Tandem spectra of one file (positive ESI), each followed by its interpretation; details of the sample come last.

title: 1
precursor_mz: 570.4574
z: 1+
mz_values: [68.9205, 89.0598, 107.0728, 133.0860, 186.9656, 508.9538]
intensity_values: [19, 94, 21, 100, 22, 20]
The ion is C29H64NO9+. Likely class: Organooxygen compounds. Confidence 0.94. Elutes at 14.8 min. CE 30.
Annotated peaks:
- 133.0860: C6H13O3+
- 89.0598: C4H9O2+

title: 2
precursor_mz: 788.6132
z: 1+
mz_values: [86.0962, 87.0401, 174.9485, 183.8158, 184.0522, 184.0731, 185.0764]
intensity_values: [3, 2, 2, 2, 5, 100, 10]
Level 3: PC 36:1 | C44H86NO8P | [M+H]+. Sum composition; the individual chains are not resolved. Elutes at 14.8 min. CE 30.
Annotated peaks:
- 184.0731: C5H15NO4P+

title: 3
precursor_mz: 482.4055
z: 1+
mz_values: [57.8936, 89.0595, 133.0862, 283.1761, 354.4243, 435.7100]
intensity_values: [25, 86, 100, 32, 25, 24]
C25H56NO7+; most likely C25H52O7 as [M+NH4]+. No structure assigned. Likely class: Organooxygen compounds. Confidence 0.96. Elutes at 14.8 min. CE 30.
Possible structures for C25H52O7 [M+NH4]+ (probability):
- 30% CCCCCCCCCCCCCOCCOCCOCCOCCOCCOCCO
- 4% CCCCCCCCCCCC(C)OCCOCCOCCOCCOCCOCCO (in silico)
- 3% CC(C)CCCCCCCCCCOCCOCCOCCOCCOCCOCCO
- 63% other

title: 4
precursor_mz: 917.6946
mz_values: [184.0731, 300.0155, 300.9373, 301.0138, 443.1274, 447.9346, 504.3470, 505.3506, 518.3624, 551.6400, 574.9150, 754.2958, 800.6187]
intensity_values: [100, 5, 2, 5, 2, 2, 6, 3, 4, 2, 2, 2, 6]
No annotation. Elutes at 14.8 min. CE 30.

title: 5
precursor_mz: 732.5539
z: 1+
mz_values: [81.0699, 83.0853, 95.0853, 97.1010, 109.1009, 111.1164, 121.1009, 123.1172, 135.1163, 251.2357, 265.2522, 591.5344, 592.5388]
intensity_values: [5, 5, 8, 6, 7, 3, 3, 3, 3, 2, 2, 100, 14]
Fragments are those of a phosphatidylethanolamine. Mass fits PE 35:1, C40H78NO8P, as [M+H]+. Only the total of carbons and double bonds is known. Elutes at 14.8 min. CE 30.
Annotated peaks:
- 591.5344: C38H71O4+
- 109.1009: C8H13+
- 97.1010: C7H13+
- 95.0853: C7H11+
- 83.0853: C6H11+
- 81.0699: C6H9+

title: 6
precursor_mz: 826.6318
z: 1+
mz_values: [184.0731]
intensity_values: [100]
C47H89NO8P+; most likely C47H88NO8P as [M+H]+. No structure assigned. Likely class: Glycerophospholipids. Confidence 0.99. Elutes at 14.8 min. CE 30.
Annotated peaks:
- 184.0731: C5H15NO4P+

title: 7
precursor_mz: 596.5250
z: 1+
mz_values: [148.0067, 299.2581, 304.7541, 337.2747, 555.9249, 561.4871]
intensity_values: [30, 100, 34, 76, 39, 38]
Head-group and chain ions give diacylglycerol: DG 15:0_18:2, C36H66O5, [M+NH4]+. Elutes at 14.8 min. CE 30.
Annotated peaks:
- 561.4871: C36H65O4+ (H2O + NH3 lost)
- 299.2581: C18H35O3+

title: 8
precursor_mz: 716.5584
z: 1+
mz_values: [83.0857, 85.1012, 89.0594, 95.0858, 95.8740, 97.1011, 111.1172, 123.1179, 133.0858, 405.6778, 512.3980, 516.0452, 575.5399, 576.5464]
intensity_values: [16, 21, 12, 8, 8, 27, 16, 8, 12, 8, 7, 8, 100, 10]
C40H79NO7P+; most likely C40H78NO7P as [M+H]+. No structure assigned. Likely class: Glycerophospholipids. Confidence 0.94. Elutes at 14.8 min. CE 30.
Annotated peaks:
- 576.5464: C34H75NO3P+
- 575.5399: C38H71O3+
- 111.1172: C8H15+
- 97.1011: C7H13+
- 95.0858: C7H11+
- 85.1012: C6H13+
- 83.0857: C6H11+

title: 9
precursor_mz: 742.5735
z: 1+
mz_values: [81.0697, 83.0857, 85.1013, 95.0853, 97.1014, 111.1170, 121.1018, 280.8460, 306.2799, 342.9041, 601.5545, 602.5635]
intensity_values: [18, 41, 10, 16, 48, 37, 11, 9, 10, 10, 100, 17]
Best ion formula, uncertain: C42H81NO7P+. Elutes at 14.8 min. CE 30.
Annotated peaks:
- 602.5635: C36H77NO3P+
- 601.5545: C40H73O3+
- 121.1018: C9H13+
- 111.1170: C8H15+
- 97.1014: C7H13+
- 95.0853: C7H11+
- 85.1013: C6H13+
- 83.0857: C6H11+
- 81.0697: C6H9+

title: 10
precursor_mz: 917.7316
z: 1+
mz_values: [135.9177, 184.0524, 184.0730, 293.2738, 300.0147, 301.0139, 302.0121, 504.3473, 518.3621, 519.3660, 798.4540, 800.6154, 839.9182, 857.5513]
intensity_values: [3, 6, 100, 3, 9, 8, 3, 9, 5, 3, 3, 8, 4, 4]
Not annotated. Elutes at 14.8 min. CE 30.

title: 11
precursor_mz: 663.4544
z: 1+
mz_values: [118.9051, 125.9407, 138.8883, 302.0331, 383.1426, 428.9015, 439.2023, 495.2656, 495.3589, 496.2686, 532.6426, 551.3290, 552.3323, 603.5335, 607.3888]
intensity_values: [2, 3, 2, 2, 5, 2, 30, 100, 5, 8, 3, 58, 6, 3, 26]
Tris(2,4-di-tert-butylphenyl)phosphate, C42H63O4P, [M+H]+, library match (level 2). SMILES CC(C)(C)c1ccc(OP(=O)(Oc2ccc(C(C)(C)C)cc2C(C)(C)C)Oc2ccc(C(C)(C)C)cc2C(C)(C)C)c(C(C)(C)C)c1. Compound class: Organic acids and derivatives / Organic phosphoric acids and derivatives. Elutes at 14.8 min. CE 30.
Annotated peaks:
- 607.3888: C38H56O4P+ (C4H8 lost)
- 551.3290: C34H48O4P+
- 495.2656: C30H40O4P+
- 439.2023: C26H32O4P+

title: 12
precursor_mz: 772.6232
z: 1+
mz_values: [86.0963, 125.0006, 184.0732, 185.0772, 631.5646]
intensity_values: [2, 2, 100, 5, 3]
Level 3: PC O-36:2 | C44H86NO7P | [M+H]+. Sum composition; the individual chains are not resolved. Elutes at 14.8 min. CE 30.
Annotated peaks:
- 184.0732: C5H15NO4P+

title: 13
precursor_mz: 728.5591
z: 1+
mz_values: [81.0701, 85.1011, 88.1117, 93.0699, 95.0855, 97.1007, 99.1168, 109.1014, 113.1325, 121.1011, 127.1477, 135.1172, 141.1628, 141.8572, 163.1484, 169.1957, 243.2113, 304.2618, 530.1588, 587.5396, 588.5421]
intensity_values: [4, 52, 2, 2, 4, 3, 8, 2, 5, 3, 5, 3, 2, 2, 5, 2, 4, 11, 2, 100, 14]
The ion is C41H79NO7P+. Likely class: Glycerophospholipids. Confidence 0.98. Elutes at 14.8 min. CE 30.
Annotated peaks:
- 587.5396: C39H71O3+
- 163.1484: C12H19+
- 127.1477: C9H19+
- 113.1325: C8H17+
- 99.1168: C7H15+
- 95.0855: C7H11+
- 85.1011: C6H13+
- 81.0701: C6H9+

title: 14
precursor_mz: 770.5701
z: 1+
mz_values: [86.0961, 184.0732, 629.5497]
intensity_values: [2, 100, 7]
The ion is C43H81NO8P+. Likely class: Glycerophospholipids. Confidence 0.99. Elutes at 14.8 min. CE 30.
Annotated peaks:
- 629.5497: C41H73O4+
- 184.0732: C5H15NO4P+

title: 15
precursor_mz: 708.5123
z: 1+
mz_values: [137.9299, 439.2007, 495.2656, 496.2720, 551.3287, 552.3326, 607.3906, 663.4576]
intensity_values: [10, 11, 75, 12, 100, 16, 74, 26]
No annotation. Elutes at 14.9 min. CE 30.

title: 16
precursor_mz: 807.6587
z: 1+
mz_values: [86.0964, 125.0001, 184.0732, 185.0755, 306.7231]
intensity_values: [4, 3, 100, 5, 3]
The ion is C44H92N2O8P+. Likely class: Glycerophospholipids. Confidence 1.00. Elutes at 14.9 min. CE 30.
Annotated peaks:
- 184.0732: C5H15NO4P+
- 86.0964: C5H12N+

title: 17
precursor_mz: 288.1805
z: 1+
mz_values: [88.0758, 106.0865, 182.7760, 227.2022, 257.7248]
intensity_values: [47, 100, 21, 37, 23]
The ion is C14H26NO5+. Confidence 0.91. Elutes at 14.9 min. CE 30.
Annotated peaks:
- 106.0865: C4H12NO2+
- 88.0758: C4H10NO+

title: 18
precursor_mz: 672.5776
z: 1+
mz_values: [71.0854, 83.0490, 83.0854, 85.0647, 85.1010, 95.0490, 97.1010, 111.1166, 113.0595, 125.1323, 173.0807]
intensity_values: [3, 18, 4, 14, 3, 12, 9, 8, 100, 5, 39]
Best ion formula, uncertain: C39H78NO7+. Confidence 0.82. Elutes at 14.9 min. CE 30.
Annotated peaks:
- 173.0807: C8H13O4+
- 125.1323: C9H17+
- 113.0595: C6H9O2+
- 111.1166: C8H15+
- 97.1010: C7H13+
- 95.0490: C6H7O+
- 85.0647: C5H9O+
- 83.0490: C5H7O+

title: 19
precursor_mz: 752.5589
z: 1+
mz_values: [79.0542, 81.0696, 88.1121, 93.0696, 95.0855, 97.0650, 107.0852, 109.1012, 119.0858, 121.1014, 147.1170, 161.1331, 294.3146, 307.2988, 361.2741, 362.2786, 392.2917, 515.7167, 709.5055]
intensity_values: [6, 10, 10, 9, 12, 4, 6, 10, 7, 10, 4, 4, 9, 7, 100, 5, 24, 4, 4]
Level 3: C43H78NO7P | [M+H]+ | PE O-38:5 or isomer. Elutes at 14.9 min. CE 30.
Annotated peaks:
- 392.2917: C20H43NO4P+
- 361.2741: C23H37O3+
- 294.3146: C20H40N+
- 161.1331: C12H17+
- 147.1170: C11H15+
- 121.1014: C9H13+
- 119.0858: C9H11+
- 109.1012: C8H13+
- 107.0852: C8H11+
- 97.0650: C6H9O+
- 95.0855: C7H11+
- 93.0696: C7H9+

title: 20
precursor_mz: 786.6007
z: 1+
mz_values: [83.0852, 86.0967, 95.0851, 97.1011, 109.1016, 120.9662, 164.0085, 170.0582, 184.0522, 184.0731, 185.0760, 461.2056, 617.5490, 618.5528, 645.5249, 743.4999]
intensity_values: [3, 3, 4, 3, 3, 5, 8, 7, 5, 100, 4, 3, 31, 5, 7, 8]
[M+H]+ of PC 36:2, C44H84NO8P (rule-based lipid annotation). Sum composition; the individual chains are not resolved. Elutes at 14.9 min. CE 30.
Annotated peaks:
- 617.5490: C40H73O4+
- 184.0731: C5H15NO4P+
- 170.0582: C4H13NO4P+
- 95.0851: C7H11+

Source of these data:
Species: Caenorhabditis elegans
Instrument: Thermo Orbitrap ID-X Tribrid
Time: day 1 adult
Material: whole worms (day 1 adults)
Method: positive mode lipidomics, C18
Medium: NGM plates with OP50, 51 mM NaCl
Genotype: wild type
Run details: sample source: C.Elegans tissue
Title: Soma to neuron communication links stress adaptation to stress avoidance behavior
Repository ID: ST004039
